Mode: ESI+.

Spectrum(Title=1, Pepmass=262.1395, ChargeState="1+", data={199.106: 2, 180.139: 1, 149.078: 1, 148.077: 2, 147.110: 1, 147.075: (21, "C5H11N2O3+"), 136.061: 1, 136.037: 2, 132.102: (5, "C6H14NO2+"), 132.053: 2, 131.053: 10, 130.085: 4, 130.049: (100, "C5H8NO3+"), 129.101: (15, "C6H13N2O+"), 110.071: (4, "C5H8N3+"), 102.074: 1, 102.053: 3, 101.070: (6, "C4H9N2O+"), 87.098: 2, 86.095: (12, "C5H12N+"), 85.084: 1, 85.045: 2, 84.078: 8, 84.042: 22})
-> C10H20N3O5+; most likely C10H19N3O5 as [M+H]+. No structure assigned. Class: Carboxylic acids and derivatives. Confidence 0.94. Eluted at 20 s.

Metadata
Sample origin: Staphylococcus aureus
Instrument: impact
Study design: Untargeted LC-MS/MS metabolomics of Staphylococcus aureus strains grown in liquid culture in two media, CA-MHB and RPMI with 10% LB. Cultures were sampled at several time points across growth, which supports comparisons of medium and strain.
Time: 3.00 h
Strain: D592
Medium: CA-MHB
Method: positive polarity, MS2
Project: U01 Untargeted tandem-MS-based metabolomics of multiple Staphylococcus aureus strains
